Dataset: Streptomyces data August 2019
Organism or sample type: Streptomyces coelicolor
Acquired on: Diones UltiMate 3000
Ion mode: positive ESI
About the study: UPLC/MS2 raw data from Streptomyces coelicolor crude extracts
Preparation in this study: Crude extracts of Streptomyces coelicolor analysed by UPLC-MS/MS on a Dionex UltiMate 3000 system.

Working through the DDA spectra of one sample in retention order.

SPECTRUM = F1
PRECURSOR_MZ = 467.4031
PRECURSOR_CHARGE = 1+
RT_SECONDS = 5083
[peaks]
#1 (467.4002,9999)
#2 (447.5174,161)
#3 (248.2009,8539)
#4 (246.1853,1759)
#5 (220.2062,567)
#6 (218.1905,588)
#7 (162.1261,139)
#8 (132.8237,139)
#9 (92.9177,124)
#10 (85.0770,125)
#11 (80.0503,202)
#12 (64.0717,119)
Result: Not annotated.

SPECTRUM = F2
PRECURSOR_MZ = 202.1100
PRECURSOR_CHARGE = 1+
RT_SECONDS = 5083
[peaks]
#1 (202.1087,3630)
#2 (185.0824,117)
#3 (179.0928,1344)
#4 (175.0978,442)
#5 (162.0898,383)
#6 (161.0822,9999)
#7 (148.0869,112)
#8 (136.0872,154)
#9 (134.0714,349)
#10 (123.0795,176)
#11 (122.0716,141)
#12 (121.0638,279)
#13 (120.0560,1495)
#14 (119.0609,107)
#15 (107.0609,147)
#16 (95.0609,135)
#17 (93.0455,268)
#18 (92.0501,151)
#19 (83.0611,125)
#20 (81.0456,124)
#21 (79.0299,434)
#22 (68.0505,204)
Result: Composition C10H12N5+; not identified further.
Fragment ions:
- 79.0299 C4H3N2+
- 120.0560 C6H6N3+
- 161.0822 C8H9N4+
- 202.1087 precursor

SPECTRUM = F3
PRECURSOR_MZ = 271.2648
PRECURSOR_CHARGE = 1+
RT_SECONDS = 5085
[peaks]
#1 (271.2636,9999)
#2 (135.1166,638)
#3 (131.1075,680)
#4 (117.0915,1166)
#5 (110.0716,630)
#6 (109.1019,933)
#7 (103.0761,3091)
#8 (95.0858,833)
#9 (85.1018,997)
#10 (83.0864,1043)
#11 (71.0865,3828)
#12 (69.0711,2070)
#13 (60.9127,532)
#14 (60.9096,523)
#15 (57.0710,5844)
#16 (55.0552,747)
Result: Ion C17H35O2+, likely [M+H]+ of C17H34O2; structure open. Class: Fatty Acyls.
Fragment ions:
- 55.0552 C4H7+
- 57.0710 C4H9+
- 69.0711 C5H9+
- 71.0865 C5H11+
- 83.0864 C6H11+
- 85.1018 C6H13+
- 95.0858 C7H11+
- 103.0761 C5H11O2+
- 109.1019 C8H13+
- 117.0915 C6H13O2+
- 131.1075 C7H15O2+
- 271.2636 precursor
Candidates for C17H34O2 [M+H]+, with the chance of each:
- Methyl hexadecanoate, CCCCCCCCCCCCCCCC(=O)OC, p=0.36
- not listed, p=0.64

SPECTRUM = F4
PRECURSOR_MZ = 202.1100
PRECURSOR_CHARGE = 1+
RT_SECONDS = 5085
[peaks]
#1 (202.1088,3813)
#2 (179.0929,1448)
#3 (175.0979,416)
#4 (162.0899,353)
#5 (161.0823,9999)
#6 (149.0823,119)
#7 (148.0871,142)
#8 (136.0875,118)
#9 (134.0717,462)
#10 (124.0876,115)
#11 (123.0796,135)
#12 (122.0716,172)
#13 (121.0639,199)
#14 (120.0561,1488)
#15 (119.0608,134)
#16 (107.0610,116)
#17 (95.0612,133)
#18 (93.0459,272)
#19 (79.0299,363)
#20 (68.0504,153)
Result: Composition C10H12N5+; not identified further.
Fragment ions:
- 120.0561 C6H6N3+
- 134.0717 C7H8N3+
- 161.0823 C8H9N4+
- 175.0979 C9H11N4+
- 202.1088 precursor

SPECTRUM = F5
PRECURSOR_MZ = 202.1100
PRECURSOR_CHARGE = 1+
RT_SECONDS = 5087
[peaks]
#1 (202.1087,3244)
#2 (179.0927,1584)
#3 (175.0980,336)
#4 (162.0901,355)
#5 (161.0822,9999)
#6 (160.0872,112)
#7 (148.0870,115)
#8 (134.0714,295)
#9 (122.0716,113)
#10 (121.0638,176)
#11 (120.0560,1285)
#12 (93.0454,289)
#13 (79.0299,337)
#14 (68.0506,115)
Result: Composition C10H12N5+; not identified further.
Fragment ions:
- 120.0560 C6H6N3+
- 161.0822 C8H9N4+
- 202.1087 precursor

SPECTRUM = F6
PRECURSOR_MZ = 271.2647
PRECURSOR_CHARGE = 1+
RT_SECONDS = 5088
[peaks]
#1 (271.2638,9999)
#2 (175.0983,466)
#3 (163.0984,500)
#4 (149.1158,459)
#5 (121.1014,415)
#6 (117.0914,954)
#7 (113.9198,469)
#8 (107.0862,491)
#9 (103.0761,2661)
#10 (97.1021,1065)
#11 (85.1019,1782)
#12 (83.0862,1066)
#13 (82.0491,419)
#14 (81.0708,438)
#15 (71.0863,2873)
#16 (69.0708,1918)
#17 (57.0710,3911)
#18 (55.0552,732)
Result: Ion C17H35O2+, likely [M+H]+ of C17H34O2; structure open.
Fragment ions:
- 55.0552 C4H7+
- 57.0710 C4H9+
- 69.0708 C5H9+
- 71.0863 C5H11+
- 81.0708 C6H9+
- 83.0862 C6H11+
- 85.1019 C6H13+
- 97.1021 C7H13+
- 103.0761 C5H11O2+
- 107.0862 C8H11+
- 117.0914 C6H13O2+
- 121.1014 C9H13+
- 271.2638 precursor
Candidates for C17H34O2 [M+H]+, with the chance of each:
- Methyl hexadecanoate, CCCCCCCCCCCCCCCC(=O)OC, p=0.36
- not listed, p=0.64

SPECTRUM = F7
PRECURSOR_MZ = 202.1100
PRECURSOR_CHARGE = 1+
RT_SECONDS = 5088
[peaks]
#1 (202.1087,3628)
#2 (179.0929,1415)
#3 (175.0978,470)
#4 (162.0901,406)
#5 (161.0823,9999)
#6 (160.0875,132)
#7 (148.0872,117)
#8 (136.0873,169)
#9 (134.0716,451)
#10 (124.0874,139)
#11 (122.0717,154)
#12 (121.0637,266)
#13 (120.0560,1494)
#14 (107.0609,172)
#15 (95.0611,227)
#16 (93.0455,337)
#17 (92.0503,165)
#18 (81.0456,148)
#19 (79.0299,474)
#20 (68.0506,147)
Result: Composition C10H12N5+; not identified further.
Fragment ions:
- 79.0299 C4H3N2+
- 120.0560 C6H6N3+
- 134.0716 C7H8N3+
- 161.0823 C8H9N4+
- 202.1087 precursor

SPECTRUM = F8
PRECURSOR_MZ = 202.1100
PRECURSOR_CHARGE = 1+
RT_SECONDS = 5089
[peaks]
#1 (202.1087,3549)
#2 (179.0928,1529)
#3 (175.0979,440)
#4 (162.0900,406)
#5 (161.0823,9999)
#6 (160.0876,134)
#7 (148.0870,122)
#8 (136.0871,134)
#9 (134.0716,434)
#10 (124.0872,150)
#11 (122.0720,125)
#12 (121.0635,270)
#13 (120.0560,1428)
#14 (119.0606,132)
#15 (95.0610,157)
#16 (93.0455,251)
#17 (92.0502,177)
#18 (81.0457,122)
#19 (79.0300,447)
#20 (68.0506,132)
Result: Composition C10H12N5+; not identified further.
Fragment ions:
- 79.0300 C4H3N2+
- 120.0560 C6H6N3+
- 134.0716 C7H8N3+
- 161.0823 C8H9N4+
- 175.0979 C9H11N4+
- 202.1087 precursor

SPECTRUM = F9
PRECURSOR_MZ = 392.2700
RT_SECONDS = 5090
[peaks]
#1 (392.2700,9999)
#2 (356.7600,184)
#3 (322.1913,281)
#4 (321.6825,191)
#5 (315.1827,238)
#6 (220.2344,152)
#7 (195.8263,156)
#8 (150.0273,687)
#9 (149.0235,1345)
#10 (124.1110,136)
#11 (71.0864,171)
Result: Unknown.

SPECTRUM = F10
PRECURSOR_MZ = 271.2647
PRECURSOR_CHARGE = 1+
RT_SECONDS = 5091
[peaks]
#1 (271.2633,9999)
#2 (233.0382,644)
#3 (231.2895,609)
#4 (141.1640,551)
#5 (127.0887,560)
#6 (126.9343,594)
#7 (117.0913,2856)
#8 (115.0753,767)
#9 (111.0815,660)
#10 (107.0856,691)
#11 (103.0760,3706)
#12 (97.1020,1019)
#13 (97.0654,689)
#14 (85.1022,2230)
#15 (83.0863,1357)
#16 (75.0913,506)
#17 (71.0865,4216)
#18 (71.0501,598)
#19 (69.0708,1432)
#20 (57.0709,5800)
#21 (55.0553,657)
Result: Ion C17H35O2+, likely [M+H]+ of C17H34O2; structure open.
Fragment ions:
- 55.0553 C4H7+
- 57.0709 C4H9+
- 69.0708 C5H9+
- 71.0501 C4H7O+
- 71.0865 C5H11+
- 83.0863 C6H11+
- 85.1022 C6H13+
- 97.0654 C6H9O+
- 97.1020 C7H13+
- 103.0760 C5H11O2+
- 107.0856 C8H11+
- 111.0815 C7H11O+
- 115.0753 C6H11O2+
- 117.0913 C6H13O2+
- 141.1640 C10H21+
- 271.2633 precursor
Candidates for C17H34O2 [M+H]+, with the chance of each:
- Methyl hexadecanoate, CCCCCCCCCCCCCCCC(=O)OC, p=0.36
- not listed, p=0.64

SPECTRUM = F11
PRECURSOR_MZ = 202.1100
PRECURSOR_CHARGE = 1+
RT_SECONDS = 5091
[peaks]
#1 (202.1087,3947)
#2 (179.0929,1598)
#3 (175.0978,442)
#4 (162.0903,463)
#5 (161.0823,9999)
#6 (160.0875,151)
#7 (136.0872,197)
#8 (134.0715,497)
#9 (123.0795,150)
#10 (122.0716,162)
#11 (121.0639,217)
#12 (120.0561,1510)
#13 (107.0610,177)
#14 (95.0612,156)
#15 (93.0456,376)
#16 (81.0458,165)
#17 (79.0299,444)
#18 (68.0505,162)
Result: Composition C10H12N5+; not identified further.
Fragment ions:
- 79.0299 C4H3N2+
- 120.0561 C6H6N3+
- 134.0715 C7H8N3+
- 161.0823 C8H9N4+
- 202.1087 precursor

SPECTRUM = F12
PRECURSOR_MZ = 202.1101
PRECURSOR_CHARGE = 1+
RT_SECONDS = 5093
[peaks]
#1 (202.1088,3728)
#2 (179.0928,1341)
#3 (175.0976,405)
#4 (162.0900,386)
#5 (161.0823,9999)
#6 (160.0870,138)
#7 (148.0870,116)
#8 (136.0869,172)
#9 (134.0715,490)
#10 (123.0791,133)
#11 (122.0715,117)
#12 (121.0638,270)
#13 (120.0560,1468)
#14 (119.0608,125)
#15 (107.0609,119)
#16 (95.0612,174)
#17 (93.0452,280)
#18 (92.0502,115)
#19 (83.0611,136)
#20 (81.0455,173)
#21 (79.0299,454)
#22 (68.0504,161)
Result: Composition C10H12N5+; not identified further.
Fragment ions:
- 79.0299 C4H3N2+
- 120.0560 C6H6N3+
- 134.0715 C7H8N3+
- 161.0823 C8H9N4+
- 202.1088 precursor

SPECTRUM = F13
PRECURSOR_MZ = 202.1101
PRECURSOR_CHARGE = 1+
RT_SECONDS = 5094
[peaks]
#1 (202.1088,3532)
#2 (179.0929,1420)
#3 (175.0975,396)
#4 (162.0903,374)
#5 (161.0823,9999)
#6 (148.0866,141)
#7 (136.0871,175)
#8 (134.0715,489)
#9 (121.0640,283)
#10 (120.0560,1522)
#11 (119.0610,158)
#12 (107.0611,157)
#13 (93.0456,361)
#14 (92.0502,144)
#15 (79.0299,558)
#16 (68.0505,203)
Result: Composition C10H12N5+; not identified further.
Fragment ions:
- 79.0299 C4H3N2+
- 120.0560 C6H6N3+
- 134.0715 C7H8N3+
- 161.0823 C8H9N4+
- 202.1088 precursor

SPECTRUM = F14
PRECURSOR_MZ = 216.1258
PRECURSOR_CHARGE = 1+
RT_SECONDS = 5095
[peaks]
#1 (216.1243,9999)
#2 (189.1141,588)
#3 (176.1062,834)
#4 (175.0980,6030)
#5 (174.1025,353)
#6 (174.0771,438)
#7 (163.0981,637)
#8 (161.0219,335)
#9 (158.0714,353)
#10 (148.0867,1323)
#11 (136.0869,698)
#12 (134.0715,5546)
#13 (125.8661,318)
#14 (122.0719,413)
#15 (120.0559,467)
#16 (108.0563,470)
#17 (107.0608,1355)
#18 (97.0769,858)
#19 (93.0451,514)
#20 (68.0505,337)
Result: Composition C11H14N5+; not identified further.
Fragment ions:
- 68.0505 C4H6N+
- 93.0451 C5H5N2+
- 97.0769 C5H9N2+
- 107.0608 C6H7N2+
- 108.0563 C5H6N3+
- 120.0559 C6H6N3+
- 122.0719 C6H8N3+
- 134.0715 C7H8N3+
- 136.0869 C7H10N3+
- 158.0714 C9H8N3+
- 163.0981 C8H11N4+
- 175.0980 C9H11N4+
- 176.1062 C9H12N4+•
- 189.1141 C10H13N4+
- 216.1243 precursor

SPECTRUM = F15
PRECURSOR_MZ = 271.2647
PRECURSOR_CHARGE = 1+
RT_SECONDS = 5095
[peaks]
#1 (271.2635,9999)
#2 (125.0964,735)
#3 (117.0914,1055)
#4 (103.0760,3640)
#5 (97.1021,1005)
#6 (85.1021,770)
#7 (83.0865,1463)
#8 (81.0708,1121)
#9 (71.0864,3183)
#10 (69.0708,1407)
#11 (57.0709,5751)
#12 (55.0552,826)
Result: Ion C17H35O2+, likely [M+H]+ of C17H34O2; structure open.
Fragment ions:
- 55.0552 C4H7+
- 57.0709 C4H9+
- 69.0708 C5H9+
- 71.0864 C5H11+
- 81.0708 C6H9+
- 83.0865 C6H11+
- 85.1021 C6H13+
- 97.1021 C7H13+
- 103.0760 C5H11O2+
- 117.0914 C6H13O2+
- 125.0964 C8H13O+
- 271.2635 precursor

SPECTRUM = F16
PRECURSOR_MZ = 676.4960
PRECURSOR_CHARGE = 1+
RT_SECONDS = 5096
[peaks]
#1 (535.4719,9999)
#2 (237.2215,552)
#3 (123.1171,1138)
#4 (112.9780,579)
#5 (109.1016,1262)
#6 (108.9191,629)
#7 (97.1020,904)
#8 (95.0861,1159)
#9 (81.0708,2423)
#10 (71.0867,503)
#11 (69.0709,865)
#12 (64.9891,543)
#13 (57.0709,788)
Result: [M+H]+ of PE 31:1, C36H70NO8P (rule-based lipid annotation).
Fragment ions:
- 57.0709 C4H9+
- 69.0709 C5H9+
- 71.0867 C5H11+
- 81.0708 C6H9+
- 95.0861 C7H11+
- 97.1020 C7H13+
- 109.1016 C8H13+
- 123.1171 C9H15+

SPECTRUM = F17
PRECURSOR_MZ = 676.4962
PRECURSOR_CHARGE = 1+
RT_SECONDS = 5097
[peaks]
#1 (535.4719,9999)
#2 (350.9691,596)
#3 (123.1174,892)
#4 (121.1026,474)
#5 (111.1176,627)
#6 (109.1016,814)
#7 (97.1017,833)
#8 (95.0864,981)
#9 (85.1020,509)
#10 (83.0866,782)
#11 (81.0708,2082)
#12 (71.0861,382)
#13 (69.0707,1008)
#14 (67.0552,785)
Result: Lipid: PE 31:1 (C36H70NO8P, [M+H]+).
Fragment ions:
- 67.0552 C5H7+
- 69.0707 C5H9+
- 81.0708 C6H9+
- 83.0866 C6H11+
- 85.1020 C6H13+
- 95.0864 C7H11+
- 97.1017 C7H13+
- 109.1016 C8H13+
- 111.1176 C8H15+
- 121.1026 C9H13+
- 123.1174 C9H15+

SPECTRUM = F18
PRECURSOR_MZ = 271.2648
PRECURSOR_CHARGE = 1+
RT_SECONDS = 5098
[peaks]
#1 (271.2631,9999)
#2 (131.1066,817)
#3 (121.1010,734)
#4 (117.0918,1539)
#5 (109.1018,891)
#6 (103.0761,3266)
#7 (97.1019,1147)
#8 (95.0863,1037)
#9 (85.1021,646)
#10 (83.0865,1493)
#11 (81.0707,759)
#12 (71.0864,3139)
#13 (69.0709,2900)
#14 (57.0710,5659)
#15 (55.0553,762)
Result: Ion C17H35O2+, likely [M+H]+ of C17H34O2; structure open.
Fragment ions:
- 55.0553 C4H7+
- 57.0710 C4H9+
- 69.0709 C5H9+
- 71.0864 C5H11+
- 81.0707 C6H9+
- 83.0865 C6H11+
- 85.1021 C6H13+
- 95.0863 C7H11+
- 97.1019 C7H13+
- 103.0761 C5H11O2+
- 109.1018 C8H13+
- 117.0918 C6H13O2+
- 121.1010 C9H13+
- 131.1066 C7H15O2+
- 271.2631 precursor
Candidates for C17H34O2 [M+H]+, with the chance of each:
- Methyl hexadecanoate, CCCCCCCCCCCCCCCC(=O)OC, p=0.37
- not listed, p=0.63

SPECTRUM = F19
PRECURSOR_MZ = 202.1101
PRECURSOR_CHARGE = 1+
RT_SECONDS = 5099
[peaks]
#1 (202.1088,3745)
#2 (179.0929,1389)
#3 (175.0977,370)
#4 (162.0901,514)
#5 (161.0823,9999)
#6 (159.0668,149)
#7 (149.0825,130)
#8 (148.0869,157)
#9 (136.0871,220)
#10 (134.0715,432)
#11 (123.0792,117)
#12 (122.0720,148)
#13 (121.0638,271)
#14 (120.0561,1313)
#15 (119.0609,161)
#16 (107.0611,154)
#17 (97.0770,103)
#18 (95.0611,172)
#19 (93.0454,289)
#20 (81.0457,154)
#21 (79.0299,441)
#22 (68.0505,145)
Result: Composition C10H12N5+; not identified further.
Fragment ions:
- 79.0299 C4H3N2+
- 120.0561 C6H6N3+
- 134.0715 C7H8N3+
- 161.0823 C8H9N4+
- 202.1088 precursor

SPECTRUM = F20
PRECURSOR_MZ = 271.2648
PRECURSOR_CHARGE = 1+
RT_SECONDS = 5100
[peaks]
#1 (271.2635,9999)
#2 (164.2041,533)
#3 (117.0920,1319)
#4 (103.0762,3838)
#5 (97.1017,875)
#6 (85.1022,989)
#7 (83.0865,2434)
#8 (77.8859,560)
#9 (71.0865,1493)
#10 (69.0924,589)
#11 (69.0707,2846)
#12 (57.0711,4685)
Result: Ion C17H35O2+, likely [M+H]+ of C17H34O2; structure open.
Fragment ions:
- 57.0711 C4H9+
- 69.0707 C5H9+
- 71.0865 C5H11+
- 83.0865 C6H11+
- 85.1022 C6H13+
- 97.1017 C7H13+
- 103.0762 C5H11O2+
- 117.0920 C6H13O2+
- 271.2635 precursor

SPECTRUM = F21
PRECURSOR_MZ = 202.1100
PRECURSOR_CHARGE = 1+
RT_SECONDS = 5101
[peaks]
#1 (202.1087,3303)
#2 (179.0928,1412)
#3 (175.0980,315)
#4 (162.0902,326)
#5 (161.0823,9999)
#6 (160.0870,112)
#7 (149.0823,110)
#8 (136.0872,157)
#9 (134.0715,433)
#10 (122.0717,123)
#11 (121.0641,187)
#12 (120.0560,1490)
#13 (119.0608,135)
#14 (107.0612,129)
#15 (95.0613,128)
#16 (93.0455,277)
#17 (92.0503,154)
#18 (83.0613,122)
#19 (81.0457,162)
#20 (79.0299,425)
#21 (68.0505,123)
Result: Composition C10H12N5+; not identified further.
Fragment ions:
- 79.0299 C4H3N2+
- 120.0560 C6H6N3+
- 134.0715 C7H8N3+
- 161.0823 C8H9N4+
- 202.1087 precursor

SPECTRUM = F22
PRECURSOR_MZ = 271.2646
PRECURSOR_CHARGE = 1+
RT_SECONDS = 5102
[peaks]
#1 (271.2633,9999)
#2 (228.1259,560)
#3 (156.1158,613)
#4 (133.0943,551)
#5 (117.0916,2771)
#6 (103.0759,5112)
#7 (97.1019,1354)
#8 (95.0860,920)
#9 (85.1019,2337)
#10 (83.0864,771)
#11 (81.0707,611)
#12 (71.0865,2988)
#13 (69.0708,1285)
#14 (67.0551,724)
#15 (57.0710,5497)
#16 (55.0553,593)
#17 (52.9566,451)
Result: Ion C17H35O2+, likely [M+H]+ of C17H34O2; structure open.
Fragment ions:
- 55.0553 C4H7+
- 57.0710 C4H9+
- 67.0551 C5H7+
- 69.0708 C5H9+
- 71.0865 C5H11+
- 81.0707 C6H9+
- 83.0864 C6H11+
- 85.1019 C6H13+
- 95.0860 C7H11+
- 97.1019 C7H13+
- 103.0759 C5H11O2+
- 117.0916 C6H13O2+
- 271.2633 precursor
Candidates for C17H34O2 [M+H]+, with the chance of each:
- Methyl hexadecanoate, CCCCCCCCCCCCCCCC(=O)OC, p=0.37
- not listed, p=0.63

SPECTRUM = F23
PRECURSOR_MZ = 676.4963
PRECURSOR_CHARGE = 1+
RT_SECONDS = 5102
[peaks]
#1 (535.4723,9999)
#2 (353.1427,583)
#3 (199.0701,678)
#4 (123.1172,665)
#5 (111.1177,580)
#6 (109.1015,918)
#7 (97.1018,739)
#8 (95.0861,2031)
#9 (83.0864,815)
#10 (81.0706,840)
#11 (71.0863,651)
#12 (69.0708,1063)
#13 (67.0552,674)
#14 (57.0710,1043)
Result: [M+H]+ of PE 31:1, C36H70NO8P (rule-based lipid annotation).
Fragment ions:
- 57.0710 C4H9+
- 67.0552 C5H7+
- 69.0708 C5H9+
- 71.0863 C5H11+
- 81.0706 C6H9+
- 83.0864 C6H11+
- 95.0861 C7H11+
- 97.1018 C7H13+
- 109.1015 C8H13+
- 111.1177 C8H15+
- 123.1172 C9H15+

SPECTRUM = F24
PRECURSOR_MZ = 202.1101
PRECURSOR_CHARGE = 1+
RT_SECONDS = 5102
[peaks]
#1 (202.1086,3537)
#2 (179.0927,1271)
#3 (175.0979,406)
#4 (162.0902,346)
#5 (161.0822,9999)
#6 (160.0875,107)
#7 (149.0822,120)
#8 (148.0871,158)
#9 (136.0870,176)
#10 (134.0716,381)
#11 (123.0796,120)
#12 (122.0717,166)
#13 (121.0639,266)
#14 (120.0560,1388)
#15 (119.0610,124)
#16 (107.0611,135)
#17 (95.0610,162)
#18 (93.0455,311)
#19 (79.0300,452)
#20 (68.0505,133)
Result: Composition C10H12N5+; not identified further.
Fragment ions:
- 79.0300 C4H3N2+
- 120.0560 C6H6N3+
- 161.0822 C8H9N4+
- 175.0979 C9H11N4+
- 202.1086 precursor

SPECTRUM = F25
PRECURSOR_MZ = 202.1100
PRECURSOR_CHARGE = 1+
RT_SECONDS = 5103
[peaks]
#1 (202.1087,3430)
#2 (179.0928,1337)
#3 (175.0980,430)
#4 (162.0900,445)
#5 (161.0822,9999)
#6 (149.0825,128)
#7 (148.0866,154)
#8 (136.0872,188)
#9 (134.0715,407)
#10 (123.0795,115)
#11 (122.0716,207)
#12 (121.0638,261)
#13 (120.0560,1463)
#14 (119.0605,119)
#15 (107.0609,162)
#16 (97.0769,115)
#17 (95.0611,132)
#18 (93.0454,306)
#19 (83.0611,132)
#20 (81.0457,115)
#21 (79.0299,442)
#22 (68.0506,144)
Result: Composition C10H12N5+; not identified further.
Fragment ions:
- 79.0299 C4H3N2+
- 120.0560 C6H6N3+
- 134.0715 C7H8N3+
- 161.0822 C8H9N4+
- 175.0980 C9H11N4+
- 202.1087 precursor
